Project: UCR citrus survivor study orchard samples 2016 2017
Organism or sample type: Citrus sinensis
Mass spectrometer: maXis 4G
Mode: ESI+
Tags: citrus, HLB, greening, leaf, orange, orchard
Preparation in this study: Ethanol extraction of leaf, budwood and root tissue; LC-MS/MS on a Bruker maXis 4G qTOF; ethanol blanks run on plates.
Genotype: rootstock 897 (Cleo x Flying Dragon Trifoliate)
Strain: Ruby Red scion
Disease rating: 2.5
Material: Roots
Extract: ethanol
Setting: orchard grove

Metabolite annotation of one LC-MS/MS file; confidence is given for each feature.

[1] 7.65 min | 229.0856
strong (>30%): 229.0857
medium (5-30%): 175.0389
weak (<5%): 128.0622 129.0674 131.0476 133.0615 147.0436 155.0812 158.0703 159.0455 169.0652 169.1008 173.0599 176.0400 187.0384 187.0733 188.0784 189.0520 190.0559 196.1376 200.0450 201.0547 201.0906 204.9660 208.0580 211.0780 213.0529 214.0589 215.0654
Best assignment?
Fragments: 213.0529 C13H9O3+, 187.0384 C11H7O3+, 175.0389 C10H7O3+, 131.0476 C9H7O+. Composition C14H13O3+; not identified further. Estimated probability 1.00.

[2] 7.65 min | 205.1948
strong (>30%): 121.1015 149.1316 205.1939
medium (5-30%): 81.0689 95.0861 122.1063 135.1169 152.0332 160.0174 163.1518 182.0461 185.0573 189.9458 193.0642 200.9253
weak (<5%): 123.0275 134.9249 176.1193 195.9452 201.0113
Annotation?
Composition C15H25+; not identified further. Estimated probability 1.00.

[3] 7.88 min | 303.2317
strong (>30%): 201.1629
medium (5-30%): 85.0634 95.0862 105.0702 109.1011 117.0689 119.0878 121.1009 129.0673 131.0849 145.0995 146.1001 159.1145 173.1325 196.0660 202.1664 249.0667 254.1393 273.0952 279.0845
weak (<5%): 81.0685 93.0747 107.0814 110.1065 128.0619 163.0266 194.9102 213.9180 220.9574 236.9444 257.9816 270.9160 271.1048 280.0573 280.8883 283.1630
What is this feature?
Composition C20H31O2+; not identified further. Estimated probability 1.00.

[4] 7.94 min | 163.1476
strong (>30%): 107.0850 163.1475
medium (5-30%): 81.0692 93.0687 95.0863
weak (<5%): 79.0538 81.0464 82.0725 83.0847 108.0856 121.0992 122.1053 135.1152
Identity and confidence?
Composition C12H19+; not identified further. Estimated probability 1.00.

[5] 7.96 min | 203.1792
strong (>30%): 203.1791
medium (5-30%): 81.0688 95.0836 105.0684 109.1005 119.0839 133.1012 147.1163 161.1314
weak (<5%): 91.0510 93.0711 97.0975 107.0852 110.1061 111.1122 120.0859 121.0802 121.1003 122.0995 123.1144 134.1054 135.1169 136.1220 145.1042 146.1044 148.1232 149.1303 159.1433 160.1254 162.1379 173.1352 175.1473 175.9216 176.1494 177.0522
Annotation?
Peaks explained: 161.1314 C12H17+, 147.1163 C11H15+, 133.1012 C10H13+, 119.0839 C9H11+. Composition C15H23+; not identified further. Estimated probability 1.00.

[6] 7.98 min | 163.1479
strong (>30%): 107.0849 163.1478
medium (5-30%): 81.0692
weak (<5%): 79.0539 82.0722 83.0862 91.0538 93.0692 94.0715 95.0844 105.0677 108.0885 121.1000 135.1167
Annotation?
Peaks explained: 135.1167 C10H15+, 121.1000 C9H13+, 107.0849 C8H11+, 95.0844 C7H11+, 93.0692 C7H9+, 81.0692 C6H9+. Composition C12H19+; not identified further. Estimated probability 1.00.

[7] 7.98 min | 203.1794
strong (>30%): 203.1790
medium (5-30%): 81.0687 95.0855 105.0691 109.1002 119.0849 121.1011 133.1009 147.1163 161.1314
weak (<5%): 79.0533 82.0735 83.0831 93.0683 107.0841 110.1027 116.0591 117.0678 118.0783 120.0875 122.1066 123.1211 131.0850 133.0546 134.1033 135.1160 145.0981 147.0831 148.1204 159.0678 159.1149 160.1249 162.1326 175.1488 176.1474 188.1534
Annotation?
Composition C15H23+; not identified further. Estimated probability 1.00.

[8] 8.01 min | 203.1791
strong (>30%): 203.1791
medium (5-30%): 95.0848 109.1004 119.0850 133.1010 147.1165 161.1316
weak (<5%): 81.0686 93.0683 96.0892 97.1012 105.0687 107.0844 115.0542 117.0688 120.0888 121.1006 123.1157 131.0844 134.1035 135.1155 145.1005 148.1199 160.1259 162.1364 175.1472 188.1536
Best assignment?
Composition C15H23+; not identified further. Estimated probability 1.00.

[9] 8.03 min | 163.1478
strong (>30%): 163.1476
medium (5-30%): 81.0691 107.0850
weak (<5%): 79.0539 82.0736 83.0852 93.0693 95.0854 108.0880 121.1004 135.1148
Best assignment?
Composition C12H19+; not identified further. Estimated probability 1.00.

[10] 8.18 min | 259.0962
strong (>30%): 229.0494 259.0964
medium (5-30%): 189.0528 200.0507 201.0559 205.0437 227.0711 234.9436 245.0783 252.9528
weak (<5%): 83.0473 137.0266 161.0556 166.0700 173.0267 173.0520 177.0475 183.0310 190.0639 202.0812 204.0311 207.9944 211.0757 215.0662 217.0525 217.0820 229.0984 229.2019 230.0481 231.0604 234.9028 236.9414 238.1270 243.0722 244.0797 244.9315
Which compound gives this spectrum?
Composition C15H15O4+; not identified further. Class: Coumarins and derivatives. Estimated probability 0.97.
Possible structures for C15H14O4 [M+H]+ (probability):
5-Methoxyseselin, COc1cc2c(c3oc(=O)ccc13)C=CC(C)(C)O2, p=0.10
4-methoxy-8,8-dimethylpyrano[2,3-f]chromen-2-one, COc1cc(=O)oc2c3c(ccc12)OC(C)(C)C=C3, p=0.07
Xanthoxyletin, COc1c2c(cc3oc(=O)ccc13)OC(C)(C)C=C2, p=0.06
Alloxanthoxyletin, COc1cc2oc(=O)ccc2c2c1C=CC(C)(C)O2, p=0.03
Luvangetin, COc1c2c(cc3ccc(=O)oc13)C=CC(C)(C)O2, p=0.03
other, p=0.71

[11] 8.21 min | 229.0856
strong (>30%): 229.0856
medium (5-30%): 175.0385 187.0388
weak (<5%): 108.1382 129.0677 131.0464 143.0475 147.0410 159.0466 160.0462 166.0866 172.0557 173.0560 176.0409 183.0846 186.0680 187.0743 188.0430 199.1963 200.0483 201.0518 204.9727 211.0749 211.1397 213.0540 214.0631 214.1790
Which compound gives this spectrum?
Likely formula C14H12O3 ([M+H]+, ion C14H13O3+). Estimated probability 0.95.
Possible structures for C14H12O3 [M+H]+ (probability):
Seselin, CC1(C)C=Cc2c(ccc3ccc(=O)oc23)O1, p=0.19
Xanthyletin, CC1(C)C=Cc2cc3ccc(=O)oc3cc2O1, p=0.11
other, p=0.70

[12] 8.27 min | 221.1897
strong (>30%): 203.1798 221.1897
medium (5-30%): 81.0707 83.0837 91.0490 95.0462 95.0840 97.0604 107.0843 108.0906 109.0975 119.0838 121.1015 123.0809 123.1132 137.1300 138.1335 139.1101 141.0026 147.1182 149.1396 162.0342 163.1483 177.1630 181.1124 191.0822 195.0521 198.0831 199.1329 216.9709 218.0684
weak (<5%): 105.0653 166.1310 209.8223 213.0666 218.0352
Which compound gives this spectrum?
Composition C15H25O+; not identified further. Estimated probability 1.00.

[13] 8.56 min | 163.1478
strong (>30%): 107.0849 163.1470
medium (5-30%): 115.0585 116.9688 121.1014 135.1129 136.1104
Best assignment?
Composition C12H19+; not identified further. Estimated probability 1.00.

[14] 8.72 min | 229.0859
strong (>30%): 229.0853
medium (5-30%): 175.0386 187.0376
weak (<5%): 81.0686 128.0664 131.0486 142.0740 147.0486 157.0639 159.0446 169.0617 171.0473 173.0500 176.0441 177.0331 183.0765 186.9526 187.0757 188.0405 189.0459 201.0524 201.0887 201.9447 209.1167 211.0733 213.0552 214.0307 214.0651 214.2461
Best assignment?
Fragments: 187.0376 C11H7O3+, 175.0386 C10H7O3+, 159.0446 C10H7O2+. Composition C14H13O3+; not identified further. Estimated probability 1.00.

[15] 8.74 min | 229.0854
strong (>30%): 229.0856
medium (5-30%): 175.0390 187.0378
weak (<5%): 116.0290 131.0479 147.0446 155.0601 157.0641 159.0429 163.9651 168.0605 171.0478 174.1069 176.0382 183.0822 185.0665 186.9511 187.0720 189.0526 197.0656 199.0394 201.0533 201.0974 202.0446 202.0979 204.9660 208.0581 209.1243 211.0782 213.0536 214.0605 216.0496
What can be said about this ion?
Composition C14H13O3+; not identified further. Estimated probability 1.00.

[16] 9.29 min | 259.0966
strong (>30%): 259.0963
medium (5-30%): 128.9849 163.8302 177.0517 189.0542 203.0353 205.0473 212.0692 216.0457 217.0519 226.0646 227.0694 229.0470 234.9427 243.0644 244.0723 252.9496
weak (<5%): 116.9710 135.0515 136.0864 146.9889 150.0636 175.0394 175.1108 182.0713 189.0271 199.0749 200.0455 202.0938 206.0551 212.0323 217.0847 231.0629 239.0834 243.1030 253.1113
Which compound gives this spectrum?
Main product ions: 229.0470 C13H9O4+, 227.0694 C14H11O3+, 189.0542 C11H9O3+. Composition C15H15O4+; not identified further. Estimated probability 0.96.

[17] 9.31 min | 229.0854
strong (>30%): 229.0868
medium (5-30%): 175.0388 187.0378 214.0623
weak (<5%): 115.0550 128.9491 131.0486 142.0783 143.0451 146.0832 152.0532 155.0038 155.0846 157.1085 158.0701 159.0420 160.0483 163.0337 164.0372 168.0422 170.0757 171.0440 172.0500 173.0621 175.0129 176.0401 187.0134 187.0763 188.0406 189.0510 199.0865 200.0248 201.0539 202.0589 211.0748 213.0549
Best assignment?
Composition C14H13O3+; not identified further. Estimated probability 1.00.

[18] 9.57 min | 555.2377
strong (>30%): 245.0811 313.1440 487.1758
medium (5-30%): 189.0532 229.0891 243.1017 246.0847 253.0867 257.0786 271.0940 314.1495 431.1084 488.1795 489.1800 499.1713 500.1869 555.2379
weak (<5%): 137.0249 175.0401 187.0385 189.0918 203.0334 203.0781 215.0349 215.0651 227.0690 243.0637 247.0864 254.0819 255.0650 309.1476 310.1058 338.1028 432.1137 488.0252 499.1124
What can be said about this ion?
Likely formula C34H34O7 ([M+H]+, ion C34H35O7+). Estimated probability 0.91.
